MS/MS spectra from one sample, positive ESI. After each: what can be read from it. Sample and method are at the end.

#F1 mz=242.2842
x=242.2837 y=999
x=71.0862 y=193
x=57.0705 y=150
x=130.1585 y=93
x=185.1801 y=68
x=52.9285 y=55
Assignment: The ion is C16H36N+. Likely class: Organonitrogen compounds. Retention time: 5.3 min.
Peak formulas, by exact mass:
  242.2837 = C16H36N+ (precursor)
  130.1585 = C8H20N+ (C8H16 lost)
  71.0862 = C5H11+ (C11H25N lost)
  57.0705 = C4H9+ (C12H27N lost)

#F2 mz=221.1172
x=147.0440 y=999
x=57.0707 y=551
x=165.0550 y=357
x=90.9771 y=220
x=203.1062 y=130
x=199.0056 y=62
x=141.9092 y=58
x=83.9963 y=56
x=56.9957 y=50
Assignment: Likely formula C13H16O3 ([M+H]+, ion C13H17O3+). Likely class: Cinnamic acids and derivatives. Retention time: 5.9 min.
Peak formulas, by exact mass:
  203.1062 = C13H15O2+ (H2O lost)
  165.0550 = C9H9O3+ (C4H8 lost)
  147.0440 = C9H7O2+ (C4H10O lost)
  57.0707 = C4H9+ (C9H8O3 lost)
Structure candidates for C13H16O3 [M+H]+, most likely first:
  0.47 3-(3-tert-butyl-4-hydroxyphenyl)prop-2-enoic acid, CC(C)(C)c1cc(C=CC(=O)O)ccc1O
  0.06 3-(4-butoxyphenyl)prop-2-enoic acid, CCCCOc1ccc(C=CC(=O)O)cc1
  0.05 3-(5-tert-butyl-2-hydroxyphenyl)prop-2-enoic acid, CC(C)(C)c1ccc(O)c(C=CC(=O)O)c1
  0.04 3-[4-(2-methylpropoxy)phenyl]prop-2-enoic acid, CC(C)COc1ccc(C=CC(=O)O)cc1
  0.38 something else

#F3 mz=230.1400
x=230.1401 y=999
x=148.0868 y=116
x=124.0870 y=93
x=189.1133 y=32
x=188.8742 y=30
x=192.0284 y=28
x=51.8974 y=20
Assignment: The ion is C12H16N5+. Retention time: 8.0 min.
Peak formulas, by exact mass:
  230.1401 = C12H16N5+ (precursor)
  189.1133 = C10H13N4+ (C2H3N lost)
  148.0868 = C8H10N3+ (C4H6N2 lost)
  124.0870 = C6H10N3+ (C6H6N2 lost)

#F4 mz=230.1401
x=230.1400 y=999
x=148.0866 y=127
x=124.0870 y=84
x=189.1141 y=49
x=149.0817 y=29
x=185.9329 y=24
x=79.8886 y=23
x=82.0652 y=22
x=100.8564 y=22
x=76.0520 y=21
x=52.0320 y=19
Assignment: The ion is C12H16N5+. Likely class: Diazines. Retention time: 8.5 min.
Peak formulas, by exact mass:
  230.1400 = C12H16N5+ (precursor)
  189.1141 = C10H13N4+ (C2H3N lost)
  149.0817 = C7H9N4+ (C5H7N lost)
  148.0866 = C8H10N3+ (C4H6N2 lost)
  124.0870 = C6H10N3+ (C6H6N2 lost)
  82.0652 = C5H8N+ (C7H8N4 lost)

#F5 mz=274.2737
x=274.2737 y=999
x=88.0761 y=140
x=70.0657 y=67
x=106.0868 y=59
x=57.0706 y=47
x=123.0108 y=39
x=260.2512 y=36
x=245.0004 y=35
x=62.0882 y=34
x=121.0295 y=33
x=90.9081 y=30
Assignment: The ion is C16H36NO2+. Retention time: 8.7 min.
Peak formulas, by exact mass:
  274.2737 = C16H36NO2+ (precursor)
  106.0868 = C4H12NO2+ (C12H24 lost)
  88.0761 = C4H10NO+ (C12H26O lost)
  70.0657 = C4H8N+
  57.0706 = C4H9+
Structure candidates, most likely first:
  0.30 Palmitic acid, CCCCCCCCCCCCCCCC(=O)O as [M+NH4]+
  0.26 Lauryldiethanolamine, CCCCCCCCCCCCN(CCO)CCO as [M+H]+
  0.03 Methyl pentadecanoate, CCCCCCCCCCCCCCC(=O)OC as [M+NH4]+
  0.41 something else

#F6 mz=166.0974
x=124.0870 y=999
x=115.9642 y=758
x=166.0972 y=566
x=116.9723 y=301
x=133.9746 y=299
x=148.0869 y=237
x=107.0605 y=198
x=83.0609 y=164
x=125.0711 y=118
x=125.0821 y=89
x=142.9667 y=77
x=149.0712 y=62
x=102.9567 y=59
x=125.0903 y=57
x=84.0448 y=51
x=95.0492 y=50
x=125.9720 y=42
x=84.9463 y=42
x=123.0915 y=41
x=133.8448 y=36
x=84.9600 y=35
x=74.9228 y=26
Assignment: Likely formula C8H11N3O ([M+H]+, ion C8H12N3O+). Retention time: 8.8 min.
Peak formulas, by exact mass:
  166.0972 = C8H12N3O+ (precursor)
  149.0712 = C8H9N2O+ (NH3 lost)
  148.0869 = C8H10N3+ (H2O lost)
  125.0711 = C6H9N2O+ (C2H3N lost)
  124.0870 = C6H10N3+ (C2H2O lost)
  123.0915 = C7H11N2+ (HNCO lost)
  107.0605 = C6H7N2+ (C2H5NO lost)
  95.0492 = C6H7O+ (C2H5N3 lost)
  84.0448 = C4H6NO+ (C4H6N2 lost)
  83.0609 = C4H7N2+ (C4H5NO lost)

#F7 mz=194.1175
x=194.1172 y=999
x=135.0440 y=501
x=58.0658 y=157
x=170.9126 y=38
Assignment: Likely formula C11H15NO2 ([M+H]+, ion C11H16NO2+). Retention time: 9.1 min.
Peak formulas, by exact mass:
  194.1172 = C11H16NO2+ (precursor)
  135.0440 = C8H7O2+ (C3H9N lost)
  58.0658 = C3H8N+ (C8H8O2 lost)
Structure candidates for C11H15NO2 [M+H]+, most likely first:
  0.12 1,3-Benzodioxolylbutanamine, CCC(N)Cc1ccc2c(c1)OCO2
  0.07 CNC(C)Cc1cccc(C(=O)O)c1 (in silico)
  0.06 3-[[ethyl(methyl)amino]methyl]benzoic acid, CCN(C)Cc1cccc(C(=O)O)c1
  0.75 something else

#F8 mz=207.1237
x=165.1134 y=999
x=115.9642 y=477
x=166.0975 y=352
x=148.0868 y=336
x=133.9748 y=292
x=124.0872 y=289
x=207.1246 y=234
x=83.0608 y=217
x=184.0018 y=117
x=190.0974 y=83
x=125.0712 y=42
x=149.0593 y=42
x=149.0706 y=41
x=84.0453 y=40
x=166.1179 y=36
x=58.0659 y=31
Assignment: The ion is C10H15N4O+. Retention time: 11.8 min.
Peak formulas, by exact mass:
  207.1246 = C10H15N4O+ (precursor)
  190.0974 = C10H12N3O+ (NH3 lost)
  166.0975 = C8H12N3O+ (C2H3N lost)
  165.1134 = C8H13N4+ (C2H2O lost)
  149.0706 = C8H9N2O+ (C2H6N2 lost)
  148.0868 = C8H10N3+ (C2H5NO lost)
  125.0712 = C6H9N2O+ (C4H6N2 lost)
  124.0872 = C6H10N3+ (C4H5NO lost)
  84.0453 = C4H6NO+ (C6H9N3 lost)
  83.0608 = C4H7N2+ (C6H8N2O lost)

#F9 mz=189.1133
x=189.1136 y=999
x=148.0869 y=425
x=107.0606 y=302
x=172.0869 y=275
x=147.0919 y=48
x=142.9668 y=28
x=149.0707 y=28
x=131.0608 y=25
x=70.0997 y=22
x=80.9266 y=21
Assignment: The ion is C10H13N4+. Retention time: 11.8 min.
Peak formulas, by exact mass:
  189.1136 = C10H13N4+ (precursor)
  172.0869 = C10H10N3+ (NH3 lost)
  148.0869 = C8H10N3+ (C2H3N lost)
  147.0919 = C9H11N2+ (CH2N2 lost)
  131.0608 = C8H7N2+ (C2H6N2 lost)
  107.0606 = C6H7N2+ (C4H6N2 lost)

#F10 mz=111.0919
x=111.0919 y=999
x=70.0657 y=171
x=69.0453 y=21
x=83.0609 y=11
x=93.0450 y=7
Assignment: The ion is C6H11N2+. Retention time: 11.8 min.
Peak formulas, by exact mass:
  111.0919 = C6H11N2+ (precursor)
  83.0609 = C4H7N2+ (C2H4 lost)
  70.0657 = C4H8N+ (C2H3N lost)
  69.0453 = C3H5N2+ (C3H6 lost)

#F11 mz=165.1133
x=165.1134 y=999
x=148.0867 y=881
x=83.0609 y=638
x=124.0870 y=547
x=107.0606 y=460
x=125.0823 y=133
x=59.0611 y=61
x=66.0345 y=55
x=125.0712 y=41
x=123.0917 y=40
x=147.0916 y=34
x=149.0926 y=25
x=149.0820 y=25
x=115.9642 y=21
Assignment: The ion is C8H13N4+. Retention time: 11.8 min.
Peak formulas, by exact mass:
  165.1134 = C8H13N4+ (precursor)
  148.0867 = C8H10N3+ (NH3 lost)
  125.0823 = C5H9N4+ (C3H4 lost)
  124.0870 = C6H10N3+ (C2H3N lost)
  123.0917 = C7H11N2+ (CH2N2 lost)
  107.0606 = C6H7N2+ (C2H6N2 lost)
  83.0609 = C4H7N2+ (C4H6N2 lost)
  66.0345 = C4H4N+ (C4H9N3 lost)
  59.0611 = C2H7N2+ (C6H6N2 lost)

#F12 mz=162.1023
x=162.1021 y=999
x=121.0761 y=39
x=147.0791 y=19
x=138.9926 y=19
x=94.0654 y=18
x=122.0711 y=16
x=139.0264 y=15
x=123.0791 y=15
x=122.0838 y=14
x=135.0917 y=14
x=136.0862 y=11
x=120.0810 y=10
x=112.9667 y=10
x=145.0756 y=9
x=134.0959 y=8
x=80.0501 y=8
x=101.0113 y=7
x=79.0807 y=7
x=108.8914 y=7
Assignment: The ion is C9H12N3+. Retention time: 11.8 min.
Peak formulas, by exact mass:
  162.1021 = C9H12N3+ (precursor)
  147.0791 = C8H9N3+•
  145.0756 = C9H9N2+ (NH3 lost)
  135.0917 = C8H11N2+ (HCN lost)
  123.0791 = C6H9N3+•
  122.0838 = C7H10N2+•
  122.0711 = C6H8N3+ (C3H4 lost)
  121.0761 = C7H9N2+ (C2H3N lost)
  120.0810 = C8H10N+ (CH2N2 lost)
  94.0654 = C6H8N+ (C3H4N2 lost)
  80.0501 = C5H6N+ (C4H6N2 lost)

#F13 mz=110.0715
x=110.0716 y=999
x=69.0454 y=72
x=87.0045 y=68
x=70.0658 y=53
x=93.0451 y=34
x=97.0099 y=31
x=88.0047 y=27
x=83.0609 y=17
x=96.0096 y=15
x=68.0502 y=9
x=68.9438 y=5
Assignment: The ion is C5H8N3+. Retention time: 11.8 min.
Peak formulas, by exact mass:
  110.0716 = C5H8N3+ (precursor)
  93.0451 = C5H5N2+ (NH3 lost)
  83.0609 = C4H7N2+ (HCN lost)
  70.0658 = C4H8N+ (CN2 lost)
  69.0454 = C3H5N2+ (C2H3N lost)
  68.0502 = C4H6N+ (CH2N2 lost)

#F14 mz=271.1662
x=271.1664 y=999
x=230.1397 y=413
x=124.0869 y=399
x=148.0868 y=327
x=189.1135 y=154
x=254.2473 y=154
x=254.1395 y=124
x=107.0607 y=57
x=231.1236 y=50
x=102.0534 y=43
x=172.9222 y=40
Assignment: The ion is C14H19N6+. This ion alone may not settle the call. Retention time: 11.8 min.
Peak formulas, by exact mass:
  271.1664 = C14H19N6+ (precursor)
  254.1395 = C14H16N5+ (NH3 lost)
  230.1397 = C12H16N5+ (C2H3N lost)
  189.1135 = C10H13N4+ (C4H6N2 lost)
  148.0868 = C8H10N3+ (C6H9N3 lost)
  124.0869 = C6H10N3+ (C8H9N3 lost)
  107.0607 = C6H7N2+ (C8H12N4 lost)

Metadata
Instrument: Q Exactive
Run type: blank
Method: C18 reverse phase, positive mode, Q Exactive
Title: ONR Primary - Stool and Plasma
Tags: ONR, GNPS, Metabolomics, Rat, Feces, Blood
